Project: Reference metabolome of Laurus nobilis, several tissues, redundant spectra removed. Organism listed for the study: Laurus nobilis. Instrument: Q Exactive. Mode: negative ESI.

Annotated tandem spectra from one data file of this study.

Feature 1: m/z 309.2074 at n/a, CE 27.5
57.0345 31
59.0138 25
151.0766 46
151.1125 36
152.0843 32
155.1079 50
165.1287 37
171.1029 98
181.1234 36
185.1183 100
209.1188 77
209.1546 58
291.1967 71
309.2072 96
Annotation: The ion is C18H29O4-. Confidence 1.00.
Annotated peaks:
m/z 57.0345 C3H5O-
m/z 59.0138 C2H3O2-
m/z 151.0766 C9H11O2-
m/z 151.1125 C10H15O-
m/z 152.0843 C9H12O2-•
m/z 155.1079 C9H15O2-
m/z 165.1287 C11H17O-
m/z 171.1029 C9H15O3-
m/z 181.1234 C11H17O2-
m/z 185.1183 C10H17O3-
m/z 209.1188 C12H17O3-
m/z 209.1546 C13H21O2-
m/z 291.1967 C18H27O3- loss of H2O
m/z 309.2072 precursor

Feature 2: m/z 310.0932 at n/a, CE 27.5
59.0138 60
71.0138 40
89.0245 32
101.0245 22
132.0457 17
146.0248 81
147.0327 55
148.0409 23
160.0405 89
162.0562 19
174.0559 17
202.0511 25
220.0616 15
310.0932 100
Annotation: C14H16NO7-; most likely C14H17NO7 as [M-H]-. No structure assigned. Confidence 1.00.
Annotated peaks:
m/z 59.0138 C2H3O2-
m/z 71.0138 C3H3O2-
m/z 89.0245 C3H5O3-
m/z 101.0245 C4H5O3-
m/z 132.0457 C8H6NO-
m/z 147.0327 C8H5NO2-•
m/z 148.0409 C8H6NO2-
m/z 160.0405 C9H6NO2-
m/z 162.0562 C9H8NO2-
m/z 174.0559 C10H8NO2-
m/z 202.0511 C11H8NO3-
m/z 220.0616 C11H10NO4- loss of C3H6O3
m/z 310.0932 precursor

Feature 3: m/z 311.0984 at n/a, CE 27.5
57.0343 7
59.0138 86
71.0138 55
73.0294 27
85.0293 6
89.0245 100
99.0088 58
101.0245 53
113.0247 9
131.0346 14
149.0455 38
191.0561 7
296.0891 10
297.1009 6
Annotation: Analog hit: Melibiose | OCC1OC(OCC2OC(O)C(O)C(O)C2O)C(O)C(O)C1O | [M-H]- | delta -30.0106 | -CH2O. So [M-H]- of C11H20O10. Treat the relationship as a lead only.
Annotated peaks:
m/z 57.0343 C3H5O-
m/z 59.0138 C2H3O2-
m/z 71.0138 C3H3O2-
m/z 73.0294 C3H5O2-
m/z 85.0293 C4H5O2-
m/z 89.0245 C3H5O3-
m/z 101.0245 C4H5O3-
m/z 113.0247 C5H5O3-
m/z 131.0346 C5H7O4-
m/z 149.0455 C5H9O5-
m/z 191.0561 C7H11O6-

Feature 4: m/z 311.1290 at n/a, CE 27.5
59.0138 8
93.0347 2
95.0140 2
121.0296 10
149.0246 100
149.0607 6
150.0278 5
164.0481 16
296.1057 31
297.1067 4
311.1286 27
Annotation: C19H19O4-; most likely C19H20O4 as [M-H]-. No structure assigned. Confidence 0.99.
Possible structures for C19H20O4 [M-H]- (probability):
C=CCc1ccc(Oc2cc(CC=C)cc(O)c2O)c(OC)c1 (in silico) 0.11
other 0.89
Annotated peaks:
m/z 59.0138 C2H3O2-
m/z 121.0296 C7H5O2-
m/z 149.0246 C8H5O3-
m/z 149.0607 C9H9O2-
m/z 164.0481 C9H8O3-•
m/z 296.1057 C18H16O4-•
m/z 311.1286 precursor

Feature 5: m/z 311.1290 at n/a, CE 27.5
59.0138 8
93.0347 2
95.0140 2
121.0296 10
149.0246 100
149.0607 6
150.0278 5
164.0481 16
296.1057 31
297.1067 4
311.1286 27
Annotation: C19H19O4-; most likely C19H20O4 as [M-H]-. No structure assigned. Confidence 0.99.
Possible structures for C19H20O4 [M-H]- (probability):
C=CCc1ccc(Oc2cc(CC=C)cc(O)c2O)c(OC)c1 (in silico) 0.11
other 0.89
Annotated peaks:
m/z 59.0138 C2H3O2-
m/z 121.0296 C7H5O2-
m/z 149.0246 C8H5O3-
m/z 149.0607 C9H9O2-
m/z 164.0481 C9H8O3-•
m/z 296.1057 C18H16O4-•
m/z 311.1286 precursor

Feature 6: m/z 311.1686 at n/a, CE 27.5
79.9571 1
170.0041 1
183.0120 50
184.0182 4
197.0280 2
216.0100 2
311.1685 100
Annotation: C17H27O3S-; most likely C17H28O3S as [M-H]-. No structure assigned. Class: Benzene and substituted derivatives. Confidence 0.99.
Possible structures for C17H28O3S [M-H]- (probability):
4-undecan-3-ylbenzenesulfonic acid, CCCCCCCCC(CC)c1ccc(S(=O)(=O)O)cc1 0.13
4-undecan-6-ylbenzenesulfonic acid, CCCCCC(CCCCC)c1ccc(S(=O)(=O)O)cc1 0.11
C11-LAS, CCCCCCC(CCCC)c1ccc(S(=O)(=O)O)cc1 0.07
4-undecan-2-ylbenzenesulfonic acid, CCCCCCCCCC(C)c1ccc(S(=O)(=O)O)cc1 0.07
other 0.62
Annotated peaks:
m/z 183.0120 C8H7O3S-
m/z 197.0280 C9H9O3S-
m/z 311.1685 precursor

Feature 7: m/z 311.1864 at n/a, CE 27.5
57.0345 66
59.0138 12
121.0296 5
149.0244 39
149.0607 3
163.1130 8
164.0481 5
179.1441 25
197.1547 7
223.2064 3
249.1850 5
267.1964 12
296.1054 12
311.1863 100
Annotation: C17H27O5-; most likely C17H28O5 as [M-H]-. No structure assigned. Confidence 0.99.
Annotated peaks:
m/z 57.0345 C3H5O-
m/z 59.0138 C2H3O2-
m/z 121.0296 C7H5O2-
m/z 149.0244 C8H5O3-
m/z 149.0607 C9H9O2-
m/z 163.1130 C11H15O-
m/z 179.1441 C12H19O-
m/z 197.1547 C12H21O2-
m/z 223.2064 C15H27O- loss of C2O4
m/z 267.1964 C16H27O3- loss of CO2
m/z 311.1863 precursor

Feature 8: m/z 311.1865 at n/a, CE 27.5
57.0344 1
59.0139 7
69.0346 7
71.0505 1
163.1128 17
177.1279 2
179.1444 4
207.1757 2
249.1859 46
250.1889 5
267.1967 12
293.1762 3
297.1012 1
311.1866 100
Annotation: C17H27O5-; most likely C17H28O5 as [M-H]-. No structure assigned. Confidence 0.98.
Annotated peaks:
m/z 59.0139 C2H3O2-
m/z 69.0346 C4H5O-
m/z 163.1128 C11H15O-
m/z 179.1444 C12H19O-
m/z 207.1757 C14H23O-
m/z 249.1859 C16H25O2- loss of CH2O3
m/z 267.1967 C16H27O3- loss of CO2
m/z 293.1762 C17H25O4- loss of H2O
m/z 311.1866 precursor
